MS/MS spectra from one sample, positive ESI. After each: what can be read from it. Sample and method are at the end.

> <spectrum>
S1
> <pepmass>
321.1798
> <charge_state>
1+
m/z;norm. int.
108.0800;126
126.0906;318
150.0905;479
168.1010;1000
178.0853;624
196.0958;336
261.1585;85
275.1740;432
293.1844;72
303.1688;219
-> Ion formula C17H25N2O4+; adduct and structure open. Confidence 1.00. Observed at 5.2 min.
Assigned peaks: 303.1688 C17H23N2O3+ (loss of H2O) | 293.1844 C16H25N2O3+ (loss of CO) | 275.1740 C16H23N2O2+ (loss of CH2O2) | 261.1585 C15H21N2O2+ (loss of C2H4O2) | 196.0958 C10H14NO3+ (loss of C7H11NO) | 178.0853 C10H12NO2+ (loss of C7H13NO2) | 168.1010 C9H14NO2+ (loss of C8H11NO2) | 150.0905 C9H12NO+ (loss of C8H13NO3) | 126.0906 C7H12NO+ (loss of C10H13NO3) | 108.0800 C7H10N+

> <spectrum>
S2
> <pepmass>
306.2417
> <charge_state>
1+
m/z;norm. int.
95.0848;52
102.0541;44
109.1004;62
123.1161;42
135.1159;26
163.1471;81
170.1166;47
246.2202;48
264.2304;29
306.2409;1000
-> Ion formula C19H32NO2+; adduct and structure open. Confidence 0.99. Observed at 5.6 min.
Assigned peaks: 306.2409 C19H32NO2+ precursor | 264.2304 C17H30NO+ (loss of C2H2O) | 246.2202 C17H28N+ (loss of C2H4O2) | 170.1166 C9H16NO2+ (loss of C10H16) | 163.1471 C12H19+ (loss of C7H13NO2) | 135.1159 C10H15+ (loss of C9H17NO2) | 123.1161 C9H15+ (loss of C10H17NO2) | 109.1004 C8H13+ (loss of C11H19NO2) | 102.0541 C4H8NO2+ | 95.0848 C7H11+

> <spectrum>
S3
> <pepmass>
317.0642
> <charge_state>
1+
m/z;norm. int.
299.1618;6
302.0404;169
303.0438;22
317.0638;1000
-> Ion formula C16H13O7+; adduct and structure open. Confidence 1.00. Observed at 5.6 min.
Assigned peaks: 317.0638 C16H13O7+ precursor | 302.0404 C15H10O7+•

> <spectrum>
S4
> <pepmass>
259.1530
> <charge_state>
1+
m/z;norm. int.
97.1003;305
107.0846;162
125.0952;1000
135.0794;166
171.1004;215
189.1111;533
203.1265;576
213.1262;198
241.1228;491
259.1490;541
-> Ion formula C13H23O5+; adduct and structure open. Confidence 0.91. Observed at 5.6 min.
Assigned peaks: 259.1490 C13H23O5+ precursor | 203.1265 C10H19O4+ (loss of C3H4O) | 189.1111 C9H17O4+ (loss of C4H6O) | 171.1004 C9H15O3+ (loss of C4H8O2) | 135.0794 C9H11O+ (loss of C4H12O4) | 125.0952 C8H13O+ (loss of C5H10O4) | 107.0846 C8H11+ (loss of C5H12O5) | 97.1003 C7H13+ (loss of C6H10O5)

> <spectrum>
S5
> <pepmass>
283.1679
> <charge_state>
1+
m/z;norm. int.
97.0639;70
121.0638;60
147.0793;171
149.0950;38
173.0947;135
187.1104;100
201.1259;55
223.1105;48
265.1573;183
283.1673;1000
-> Ion formula C19H23O2+; adduct and structure open. Class: Steroids and steroid derivatives. Confidence 1.00. Observed at 5.7 min.
Assigned peaks: 283.1673 C19H23O2+ precursor | 265.1573 C19H21O+ (loss of H2O) | 223.1105 C16H15O+ (loss of C3H8O) | 201.1259 C14H17O+ (loss of C5H6O) | 187.1104 C13H15O+ (loss of C6H8O) | 173.0947 C12H13O+ (loss of C7H10O) | 149.0950 C10H13O+ (loss of C9H10O) | 147.0793 C10H11O+ (loss of C9H12O) | 121.0638 C8H9O+ (loss of C11H14O) | 97.0639 C6H9O+ (loss of C13H14O)
Candidates for C19H22O2 [M+H]+, with the chance of each: CC12C=CC(=O)C=C1CCC1=C2CCC2(C)C(=O)CCC12, p=30% | other, p=70%

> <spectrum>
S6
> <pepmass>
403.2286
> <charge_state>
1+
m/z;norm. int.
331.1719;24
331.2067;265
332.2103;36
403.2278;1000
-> C18H36NaO8+; most likely C18H36O8 as [M+Na]+. No structure assigned. Confidence 0.96. Observed at 5.8 min.
Assigned peaks: 403.2278 C18H36NaO8+ precursor | 331.2067 C15H32NaO6+ (loss of C3H4O2)
Candidates for C18H36O8 [M+Na]+, with the chance of each: CCC(C)COCCOCCOCCOCCOCCOCCC(=O)O, p=24% | CC(O)COC(C)COC(C)COC(C)COC(C)COCCC(=O)O, p=23% | CCCCCOCCOCCOCCOCCOCCOCCC(=O)O, p=4% | other, p=49%

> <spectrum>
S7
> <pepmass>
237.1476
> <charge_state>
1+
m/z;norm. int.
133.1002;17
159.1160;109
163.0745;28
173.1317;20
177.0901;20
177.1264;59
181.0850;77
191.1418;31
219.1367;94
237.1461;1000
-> C14H21O3+; most likely C14H20O3 as [M+H]+. No structure assigned. Confidence 0.86. Observed at 5.8 min.
Assigned peaks: 237.1461 C14H21O3+ precursor | 219.1367 C14H19O2+ (loss of H2O) | 191.1418 C13H19O+ (loss of CH2O2) | 181.0850 C10H13O3+ (loss of C4H8) | 177.1264 C12H17O+ (loss of C2H4O2) | 177.0901 C11H13O2+ (loss of C3H8O) | 173.1317 C13H17+ (loss of CH2O2 + H2O) | 163.0745 C10H11O2+ (loss of C4H10O) | 159.1160 C12H15+ (loss of C2H6O3) | 133.1002 C10H13+ (loss of C4H8O3)

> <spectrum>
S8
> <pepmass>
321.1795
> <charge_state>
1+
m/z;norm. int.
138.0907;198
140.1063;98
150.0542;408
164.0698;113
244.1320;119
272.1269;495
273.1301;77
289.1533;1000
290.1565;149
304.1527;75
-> C17H25N2O4+; most likely C17H24N2O4 as [M+H]+. No structure assigned. Confidence 0.86. Observed at 6.0 min.
Assigned peaks: 304.1527 C17H22NO4+ (loss of NH3) | 289.1533 C16H21N2O3+ (loss of CH4O) | 272.1269 C16H18NO3+ (loss of CH7NO) | 244.1320 C15H18NO2+ (loss of C2H7NO2) | 164.0698 C9H10NO2+ (loss of C8H15NO2) | 150.0542 C8H8NO2+ (loss of C9H17NO2) | 140.1063 C8H14NO+ (loss of C9H11NO3) | 138.0907 C8H12NO+ (loss of C9H13NO3)

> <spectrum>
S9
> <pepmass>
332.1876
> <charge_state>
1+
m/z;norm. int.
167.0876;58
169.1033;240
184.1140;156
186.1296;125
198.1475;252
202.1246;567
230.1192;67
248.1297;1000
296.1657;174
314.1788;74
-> C16H30NO4S+; most likely C16H29NO4S as [M+H]+. No structure assigned. Confidence 0.92. Observed at 6.1 min.
Assigned peaks: 296.1657 C16H26NO2S+ (loss of 2 H2O) | 248.1297 C11H22NO3S+ (loss of C5H8O) | 230.1192 C11H20NO2S+ (loss of C5H10O2) | 202.1246 C10H20NOS+ (loss of C6H10O3) | 198.1475 C11H20NO2+ (loss of C5H10O2S) | 186.1296 C10H20NS+ (loss of C6H10O4) | 184.1140 C10H18NS+ (loss of C6H12O4) | 169.1033 C10H17S+ (loss of C6H13NO4) | 167.0876 C10H15S+ (loss of C6H15NO4)

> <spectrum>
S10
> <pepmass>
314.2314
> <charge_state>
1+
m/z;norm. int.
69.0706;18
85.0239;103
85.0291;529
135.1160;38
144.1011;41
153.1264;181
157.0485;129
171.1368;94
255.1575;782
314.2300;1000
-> Fragments are those of a acylcarnitine. Mass fits CAR 10:1, C17H31NO4, as [M+H]+. Observed at 6.2 min.
Assigned peaks: 314.2300 C17H32NO4+ precursor | 255.1575 C14H23O4+ (loss of C3H9N) | 171.1368 C10H19O2+ (loss of C7H13NO2) | 157.0485 C7H9O4+ (loss of C10H23N) | 153.1264 C10H17O+ (loss of C7H15NO3) | 144.1011 C7H14NO2+ (loss of C10H18O2) | 135.1160 C10H15+ (loss of C7H17NO4)

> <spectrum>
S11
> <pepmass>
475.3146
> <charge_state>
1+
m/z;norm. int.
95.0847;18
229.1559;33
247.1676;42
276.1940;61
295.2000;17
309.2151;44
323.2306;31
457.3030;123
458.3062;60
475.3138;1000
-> Ion formula C27H43N2O5+; adduct and structure open. Confidence 0.99. Observed at 6.3 min.
Assigned peaks: 475.3138 C27H43N2O5+ precursor | 457.3030 C27H41N2O4+ (loss of H2O) | 323.2306 C18H31N2O3+ (loss of C9H12O2) | 309.2151 C17H29N2O3+ (loss of C10H14O2) | 295.2000 C16H27N2O3+ (loss of C11H16O2) | 276.1940 C17H26NO2+ (loss of C10H17NO3) | 247.1676 C16H23O2+ | 95.0847 C7H11+

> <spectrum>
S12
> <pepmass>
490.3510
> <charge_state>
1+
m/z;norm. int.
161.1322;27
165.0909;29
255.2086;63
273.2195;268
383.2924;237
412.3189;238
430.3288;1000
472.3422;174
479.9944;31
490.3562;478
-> Ion formula C29H48NO5+; adduct and structure open. Class: Steroids and steroid derivatives. Confidence 0.99. Observed at 6.4 min.
Assigned peaks: 430.3288 C27H44NO3+ (loss of C2H4O2) | 412.3189 C27H42NO2+ (loss of C2H6O3) | 383.2924 C26H39O2+ (loss of C3H9NO3) | 273.2195 C19H29O+ | 255.2086 C19H27+

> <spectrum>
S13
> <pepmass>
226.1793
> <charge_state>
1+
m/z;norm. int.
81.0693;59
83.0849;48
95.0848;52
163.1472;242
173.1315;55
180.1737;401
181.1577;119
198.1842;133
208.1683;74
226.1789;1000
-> Ion formula C13H24NO2+; adduct and structure open. Confidence 1.00. Observed at 6.4 min.
Assigned peaks: 226.1789 C13H24NO2+ precursor | 208.1683 C13H22NO+ (loss of H2O) | 198.1842 C12H24NO+ (loss of CO) | 181.1577 C12H21O+ (loss of CH3NO) | 180.1737 C12H22N+ (loss of CH2O2) | 173.1315 C13H17+ (loss of 2 H2O + NH3) | 163.1472 C12H19+ (loss of CH5NO2) | 95.0848 C7H11+ (loss of C6H13NO2) | 83.0849 C6H11+ (loss of C7H13NO2) | 81.0693 C6H9+ (loss of C7H15NO2)

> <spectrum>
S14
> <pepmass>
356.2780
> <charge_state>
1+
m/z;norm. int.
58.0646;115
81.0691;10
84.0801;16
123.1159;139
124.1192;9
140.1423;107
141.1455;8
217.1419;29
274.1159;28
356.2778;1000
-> Ion formula C20H38NO4+; adduct and structure open. Class: Fatty Acyls. Confidence 1.00. Observed at 6.6 min.
Assigned peaks: 356.2778 C20H38NO4+ precursor | 217.1419 C11H21O4+ (loss of C9H17N) | 140.1423 C9H18N+ | 123.1159 C9H15+ | 84.0801 C5H10N+ | 81.0691 C6H9+ | 58.0646 C3H8N+

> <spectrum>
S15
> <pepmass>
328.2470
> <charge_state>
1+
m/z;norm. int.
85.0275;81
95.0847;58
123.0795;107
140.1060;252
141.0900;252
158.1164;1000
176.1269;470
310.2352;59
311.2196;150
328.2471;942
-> Level 3: C18H33NO4 | [M+H]+ | CC(C)CC1NC(=O)CCCCCCCC(C)OC(=O)CC1O or isomer. Observed at 6.8 min.
Assigned peaks: 328.2471 C18H34NO4+ precursor | 310.2352 C18H32NO3+ (loss of H2O) | 176.1269 C8H18NO3+ (loss of C10H16O) | 158.1164 C8H16NO2+ (loss of C10H18O2) | 140.1060 C8H14NO+ (loss of C10H20O3) | 123.0795 C8H11O+

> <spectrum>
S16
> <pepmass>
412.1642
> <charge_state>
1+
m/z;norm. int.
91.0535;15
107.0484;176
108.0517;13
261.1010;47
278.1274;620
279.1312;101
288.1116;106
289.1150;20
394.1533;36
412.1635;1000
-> Level 2: Coelenteramide | C25H21N3O3 | [M+H]+ | O=C(Cc1ccc(O)cc1)Nc1ncc(-c2ccc(O)cc2)nc1Cc1ccccc1. Observed at 6.8 min.
Assigned peaks: 412.1635 C25H22N3O3+ precursor | 288.1116 C18H14N3O+ (loss of C7H8O2) | 278.1274 C17H16N3O+ from *Nc1ncc(-c2ccc(O)cc2)nc1Cc1ccccc1 | 261.1010 C17H13N2O+ from *c1ncc(-c2ccc(O)cc2)nc1Cc1ccccc1 | 107.0484 C7H7O+ hydroxybenzyl | 91.0535 C7H7+ benzyl/tropylium

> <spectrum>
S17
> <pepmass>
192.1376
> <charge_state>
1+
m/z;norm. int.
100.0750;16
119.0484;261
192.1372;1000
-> Ion formula C12H18NO+; adduct and structure open. Class: Benzene and substituted derivatives. Confidence 1.00. Observed at 6.9 min.
Assigned peaks: 192.1372 C12H18NO+ precursor | 119.0484 C8H7O+ (loss of C4H11N) | 100.0750 C5H10NO+ (loss of C7H8)

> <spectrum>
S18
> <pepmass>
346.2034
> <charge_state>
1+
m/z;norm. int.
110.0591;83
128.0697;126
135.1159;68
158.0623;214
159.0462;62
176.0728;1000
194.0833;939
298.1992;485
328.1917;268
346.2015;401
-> Best ion formula, uncertain: C17H32NO4S+. Confidence 0.87. Observed at 7.2 min.
Assigned peaks: 346.2015 C17H32NO4S+ precursor | 328.1917 C17H30NO3S+ (loss of H2O) | 298.1992 C16H28NO4+ (loss of CH4S) | 194.0833 C7H16NO3S+ (loss of C10H16O) | 176.0728 C7H14NO2S+ (loss of C10H18O2) | 159.0462 C7H11O2S+ (loss of C10H21NO2) | 158.0623 C7H12NOS+ (loss of C10H20O3) | 135.1159 C10H15+ | 128.0697 C6H10NO2+ | 110.0591 C6H8NO+

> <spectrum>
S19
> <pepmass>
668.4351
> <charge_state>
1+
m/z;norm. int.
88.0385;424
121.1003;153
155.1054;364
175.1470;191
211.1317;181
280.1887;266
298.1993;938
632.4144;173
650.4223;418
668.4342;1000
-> Ion formula C36H62NO10+; adduct and structure open. Confidence 0.93. Observed at 7.2 min.
Assigned peaks: 668.4342 C36H62NO10+ precursor | 650.4223 C36H60NO9+ (loss of H2O) | 298.1993 C16H28NO4+ | 280.1887 C16H26NO3+ | 211.1317 C12H19O3+ | 175.1470 C13H19+ | 155.1054 C9H15O2+ | 121.1003 C9H13+ | 88.0385 C3H6NO2+

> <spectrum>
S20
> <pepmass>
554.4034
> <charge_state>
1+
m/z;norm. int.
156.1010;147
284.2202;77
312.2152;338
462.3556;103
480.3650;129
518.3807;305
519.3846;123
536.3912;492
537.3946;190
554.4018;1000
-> C31H56NO7+; most likely C31H55NO7 as [M+H]+. No structure assigned. Confidence 0.75. Observed at 7.3 min.
Assigned peaks: 554.4018 C31H56NO7+ precursor | 536.3912 C31H54NO6+ (loss of H2O) | 518.3807 C31H52NO5+ (loss of 2 H2O) | 480.3650 C28H50NO5+ (loss of C3H6O2) | 462.3556 C28H48NO4+ (loss of C3H8O3) | 312.2152 C17H30NO4+ | 284.2202 C16H30NO3+ | 156.1010 C8H14NO2+

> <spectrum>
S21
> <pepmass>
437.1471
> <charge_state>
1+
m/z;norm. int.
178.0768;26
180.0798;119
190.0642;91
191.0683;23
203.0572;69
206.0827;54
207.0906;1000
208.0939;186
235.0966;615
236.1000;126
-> [M+H]+ of Losartan carboxylic acid (C22H21ClN6O2); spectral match. c1(Cn2c(CCCC)nc(Cl)c2C(=O)O)ccc(-c2ccccc2-c2nn[nH]n2)cc1. (Benzenoids > Benzene and substituted derivatives). Observed at 7.5 min.
Assigned peaks: 235.0966 C14H11N4+ from *Cc1ccc(-c2ccccc2-c2nn[nH]n2)cc1 | 207.0906 C14H11N2+ | 203.0572 C8H12ClN2O2+ from *n1c(CCCC)nc(Cl)c1C(=O)O | 190.0642 C14H8N+ | 180.0798 C13H10N+

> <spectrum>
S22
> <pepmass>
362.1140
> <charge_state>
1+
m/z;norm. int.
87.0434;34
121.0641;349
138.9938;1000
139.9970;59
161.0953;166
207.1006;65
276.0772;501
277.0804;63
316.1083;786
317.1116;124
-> Putatively bezafibrate (C19H20ClNO4, [M+H]+): CC(C)(Oc1ccc(CCNC(=O)c2ccc(Cl)cc2)cc1)C(=O)O. Belongs to Benzenoids / Benzene and substituted derivatives. Observed at 7.6 min.
Assigned peaks: 316.1083 C18H19ClNO2+ (loss of CH2O2) | 276.0772 C15H15ClNO2+ from *Oc1ccc(CCNC(=O)c2ccc(Cl)cc2)cc1 | 207.1006 C12H15O3+ from *CCc1ccc(OC(C)(C)C(=O)O)cc1 | 161.0953 C11H13O+ | 138.9938 C7H4ClO+ from *C(=O)c1ccc(Cl)cc1 | 121.0641 C8H9O+ | 87.0434 C4H7O2+ from *C(C)(C)C(=O)O

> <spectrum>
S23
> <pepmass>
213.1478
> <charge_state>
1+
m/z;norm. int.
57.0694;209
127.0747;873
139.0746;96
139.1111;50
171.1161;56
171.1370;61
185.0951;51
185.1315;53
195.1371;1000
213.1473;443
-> Ion formula C12H21O3+; adduct and structure open. Confidence 1.00. Observed at 7.6 min.
Assigned peaks: 213.1473 C12H21O3+ precursor | 195.1371 C12H19O2+ (loss of H2O) | 171.1370 C10H19O2+ (loss of C2H2O) | 139.1111 C9H15O+ (loss of C3H6O2) | 139.0746 C8H11O2+ (loss of C4H10O) | 127.0747 C7H11O2+ (loss of C5H10O) | 57.0694 C4H9+ (loss of C8H12O3)

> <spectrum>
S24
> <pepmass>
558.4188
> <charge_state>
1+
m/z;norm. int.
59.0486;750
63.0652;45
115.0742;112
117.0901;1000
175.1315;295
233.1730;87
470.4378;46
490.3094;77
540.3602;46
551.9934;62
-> C27H56O10, seen as [M+NH4]+; assigned to PPG (9), CC(O)COC(C)COC(C)COC(C)COC(C)COC(C)COC(C)COC(C)COC(C)CO. Class: Organooxygen compounds. Confidence 0.90. Observed at 7.8 min.
Assigned peaks: 233.1730 C12H25O4+ | 175.1315 C9H19O3+ | 117.0901 C6H13O2+ | 115.0742 C6H11O2+ | 59.0486 C3H7O+
Candidates for C27H56O10 [M+NH4]+, with the chance of each: PPG (9), CC(O)COC(C)COC(C)COC(C)COC(C)COC(C)COC(C)COC(C)COC(C)CO, p=90% | other, p=10%

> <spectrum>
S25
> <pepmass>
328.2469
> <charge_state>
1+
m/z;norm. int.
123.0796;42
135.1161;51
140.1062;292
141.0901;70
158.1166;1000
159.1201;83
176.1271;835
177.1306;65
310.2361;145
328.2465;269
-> [M+H]+ of C18H33NO4; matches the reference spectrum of CC(C)CC1NC(=O)CCCCCCCC(C)OC(=O)CC1O. Observed at 7.8 min.
Assigned peaks: 328.2465 C18H34NO4+ precursor | 310.2361 C18H32NO3+ (loss of H2O) | 176.1271 C8H18NO3+ (loss of C10H16O) | 158.1166 C8H16NO2+ (loss of C10H18O2) | 140.1062 C8H14NO+ (loss of C10H20O3) | 135.1161 C10H15+ (loss of C8H19NO4) | 123.0796 C8H11O+

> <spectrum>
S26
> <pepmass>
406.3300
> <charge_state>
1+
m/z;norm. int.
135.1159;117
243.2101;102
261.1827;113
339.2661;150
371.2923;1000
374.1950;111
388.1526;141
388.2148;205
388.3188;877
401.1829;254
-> C25H44NO3+; most likely C25H43NO3 as [M+H]+. No structure assigned. Confidence 0.71. Observed at 7.8 min.
Assigned peaks: 388.3188 C25H42NO2+ (loss of H2O) | 371.2923 C25H39O2+ (loss of H2O + NH3) | 339.2661 C24H35O+ (loss of CH9NO2) | 261.1827 C17H25O2+ (loss of C8H19NO) | 135.1159 C10H15+
Candidates, with the chance of each: COC(=O)CCC(C)C1CCC2C3CC=C4CC(O)CCC4(C)C3CCC12C as [M+NH4]+, p=6% | COC(=O)CCC(C)C1CCC2C3CCC4CC(N)CCC4(C)C3CC(O)C12C as [M+H]+ (in silico), p=4% | COC(=O)CCC(C)C1CCC2C3C(O)CC4(N)CCCCC4(C)C3CCC12C as [M+H]+, p=3% | other, p=87%

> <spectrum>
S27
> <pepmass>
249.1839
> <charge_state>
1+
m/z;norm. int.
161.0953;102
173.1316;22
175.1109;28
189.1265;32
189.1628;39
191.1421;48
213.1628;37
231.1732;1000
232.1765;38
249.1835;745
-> C16H25O2+; most likely C16H24O2 as [M+H]+. No structure assigned. Confidence 0.98. Observed at 8.0 min.
Assigned peaks: 249.1835 C16H25O2+ precursor | 231.1732 C16H23O+ (loss of H2O) | 191.1421 C13H19O+ (loss of C3H6O) | 161.0953 C11H13O+ (loss of C5H12O)
Candidates for C16H24O2 [M+H]+, with the chance of each: CC1=C2CC3CC(CO)C(C)C2(CC1=O)C3(C)C, p=13% | CCCC1CCC2=C(CCC3(C)C2=CCC3O)O1, p=8% | CC1(C)CCCC2(C)C1=CC(=O)C1(C)OCCC21, p=4% | other, p=75%

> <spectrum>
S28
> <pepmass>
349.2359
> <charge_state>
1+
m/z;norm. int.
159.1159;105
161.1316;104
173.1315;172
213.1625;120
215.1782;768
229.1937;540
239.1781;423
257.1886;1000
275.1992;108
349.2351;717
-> Ion formula C21H33O4+; adduct and structure open. Confidence 1.00. Observed at 8.2 min.
Assigned peaks: 349.2351 C21H33O4+ precursor | 275.1992 C18H27O2+ (loss of C3H6O2) | 257.1886 C18H25O+ (loss of C3H8O3) | 239.1781 C18H23+ (loss of C3H10O4) | 229.1937 C17H25+ (loss of C4H8O4) | 215.1782 C16H23+ (loss of C5H10O4) | 213.1625 C16H21+ (loss of C5H12O4) | 173.1315 C13H17+ (loss of C8H16O4) | 161.1316 C12H17+ (loss of C9H16O4) | 159.1159 C12H15+ (loss of C9H18O4)

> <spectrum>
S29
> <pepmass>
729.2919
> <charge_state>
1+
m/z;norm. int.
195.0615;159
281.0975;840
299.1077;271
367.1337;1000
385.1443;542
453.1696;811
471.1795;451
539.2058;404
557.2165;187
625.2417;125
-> C32H50NaO17+; most likely C32H50O17 as [M+Na]+. No structure assigned. Class: Carboxylic acids and derivatives. Confidence 0.98. Observed at 8.2 min.
Assigned peaks: 625.2417 C28H42NaO14+ (loss of C4H8O3) | 557.2165 C24H38NaO13+ (loss of C8H12O4) | 539.2058 C24H36NaO12+ (loss of C8H14O5) | 471.1795 C20H32NaO11+ | 453.1696 C20H30NaO10+ | 385.1443 C16H26NaO9+ | 367.1337 C16H24NaO8+ | 299.1077 C12H20NaO7+ | 281.0975 C12H18NaO6+ | 195.0615 C8H12NaO4+
Candidates for C32H50O17 [M+Na]+, with the chance of each: CC(O)CC(=O)OC(C)CC(=O)OC(C)CC(=O)OC(C)CC(=O)OC(C)CC(=O)OC(C)CC(=O)OC(C)CC(=O)OC(C)CC(=O)O (in silico), p=23% | other, p=77%

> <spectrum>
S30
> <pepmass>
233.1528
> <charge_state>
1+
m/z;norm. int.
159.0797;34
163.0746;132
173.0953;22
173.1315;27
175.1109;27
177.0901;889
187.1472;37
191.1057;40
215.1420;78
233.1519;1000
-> Ion formula C15H21O2+; adduct and structure open. Confidence 1.00. Observed at 8.3 min.
Assigned peaks: 233.1519 C15H21O2+ precursor | 215.1420 C15H19O+ (loss of H2O) | 191.1057 C12H15O2+ (loss of C3H6) | 187.1472 C14H19+ (loss of CH2O2) | 177.0901 C11H13O2+ (loss of C4H8) | 163.0746 C10H11O2+ (loss of C5H10)

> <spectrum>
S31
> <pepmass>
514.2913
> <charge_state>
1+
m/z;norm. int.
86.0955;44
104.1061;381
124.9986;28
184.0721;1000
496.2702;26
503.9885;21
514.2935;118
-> LPC 18:5, C26H44NO7P, [M+H]+; lysophosphatidylcholine by its class-specific fragments. Observed at 8.3 min.
Assigned peaks: 514.2935 C26H45NO7P+ precursor | 184.0721 C5H15NO4P+ | 104.1061 C5H14NO+ | 86.0955 C5H12N+

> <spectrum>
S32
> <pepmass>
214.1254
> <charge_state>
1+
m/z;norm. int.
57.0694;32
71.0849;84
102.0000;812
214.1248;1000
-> C11H19NOS, seen as [M+H]+; assigned to Octhilinone, CCCCCCCCn1sccc1=O. Confidence 0.97. Observed at 8.3 min.
Assigned peaks: 214.1248 C11H20NOS+ precursor | 102.0000 C3H4NOS+ (loss of C8H16) | 71.0849 C5H11+ from *CCCCC
Candidates for C11H19NOS [M+H]+, with the chance of each: Octhilinone, CCCCCCCCn1sccc1=O, p=97% | other, p=3%

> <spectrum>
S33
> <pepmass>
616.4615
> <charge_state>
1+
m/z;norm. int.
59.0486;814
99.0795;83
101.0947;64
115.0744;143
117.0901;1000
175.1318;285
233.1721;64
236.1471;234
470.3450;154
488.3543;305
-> Ion formula C30H66NO11+; adduct and structure open. Class: Organooxygen compounds. Confidence 0.97. Observed at 8.3 min.
Assigned peaks: 236.1471 C10H22NO5+ | 233.1721 C12H25O4+ | 175.1318 C9H19O3+ | 117.0901 C6H13O2+ | 115.0744 C6H11O2+ | 101.0947 C6H13O+ | 99.0795 C6H11O+ | 59.0486 C3H7O+

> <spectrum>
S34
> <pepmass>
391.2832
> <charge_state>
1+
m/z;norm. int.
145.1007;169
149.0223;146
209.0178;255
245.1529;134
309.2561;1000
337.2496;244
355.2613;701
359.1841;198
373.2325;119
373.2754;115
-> C24H39O4+; most likely C24H38O4 as [M+H]+. No structure assigned. Class: Steroids and steroid derivatives. Confidence 0.96. Observed at 8.4 min.
Assigned peaks: 355.2613 C24H35O2+ (loss of 2 H2O) | 337.2496 C24H33O+ (loss of 3 H2O) | 309.2561 C23H33+ (loss of CH6O4) | 149.0223 C8H5O3+ | 145.1007 C11H13+
Candidates for C24H38O4 [M+H]+, with the chance of each: 12-Ketolithocholic acid, CC(CCC(=O)O)C1CCC2C3CCC4CC(O)CCC4(C)C3CC(=O)C12C, p=14% | 7beta-Hydroxy-12-oxo-5beta-cholan-24-oic Acid, CC(CCC(=O)O)C1CCC2C3C(O)CC4CCCCC4(C)C3CC(=O)C12C, p=5% | CC(CC(O)C(=O)O)C1CCC2C3CCC4CCCCC4(C)C3CC(=O)C12C, p=3% | other, p=78%

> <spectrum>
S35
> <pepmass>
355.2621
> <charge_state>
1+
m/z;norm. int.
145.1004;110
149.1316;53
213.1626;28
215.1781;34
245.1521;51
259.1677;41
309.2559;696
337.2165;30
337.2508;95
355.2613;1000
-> Ion formula C24H35O2+; adduct and structure open. Class: Steroids and steroid derivatives. Confidence 1.00. Observed at 8.4 min.
Assigned peaks: 355.2613 C24H35O2+ precursor | 337.2508 C24H33O+ (loss of H2O) | 309.2559 C23H33+ (loss of CH2O2) | 259.1677 C17H23O2+ (loss of C7H12) | 245.1521 C16H21O2+ (loss of C8H14) | 215.1781 C16H23+ (loss of C8H12O2) | 149.1316 C11H17+ | 145.1004 C11H13+

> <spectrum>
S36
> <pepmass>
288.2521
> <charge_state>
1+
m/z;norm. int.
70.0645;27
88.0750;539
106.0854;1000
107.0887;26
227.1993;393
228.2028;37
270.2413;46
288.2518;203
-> [M+H]+, C16H33NO3, CCCCCCCCCCCC(=O)N(CCO)CCO, Lauryl diethanolamide [level 2] Chain isomers are possible. Compound class: Lipids and lipid-like molecules / Fatty Acyls. Observed at 8.6 min.
Assigned peaks: 288.2518 C16H34NO3+ precursor | 270.2413 C16H32NO2+ (loss of H2O) | 227.1993 C14H27O2+ (loss of C2H7NO) | 106.0854 C4H12NO2+ (loss of C12H22O) | 88.0750 C4H10NO+ | 70.0645 C4H8N+

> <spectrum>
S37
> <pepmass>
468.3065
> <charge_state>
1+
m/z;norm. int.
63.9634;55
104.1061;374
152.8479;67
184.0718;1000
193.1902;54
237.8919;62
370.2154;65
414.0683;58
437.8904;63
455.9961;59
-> Fragments are those of a lysophosphatidylcholine. Mass fits LPC 14:0, C22H46NO7P, as [M+H]+. Observed at 8.6 min.
Assigned peaks: 184.0718 C5H15NO4P+ | 104.1061 C5H14NO+

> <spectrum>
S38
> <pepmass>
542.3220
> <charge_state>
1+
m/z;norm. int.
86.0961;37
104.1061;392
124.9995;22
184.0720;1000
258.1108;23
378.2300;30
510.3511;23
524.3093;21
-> Lipid: LPC 20:5 (C28H48NO7P, [M+H]+). Observed at 8.7 min.
Assigned peaks: 184.0720 C5H15NO4P+ | 104.1061 C5H14NO+

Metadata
Source given for the study: environmental samples
Instrument: LTQ Orbitrap Elite
Sample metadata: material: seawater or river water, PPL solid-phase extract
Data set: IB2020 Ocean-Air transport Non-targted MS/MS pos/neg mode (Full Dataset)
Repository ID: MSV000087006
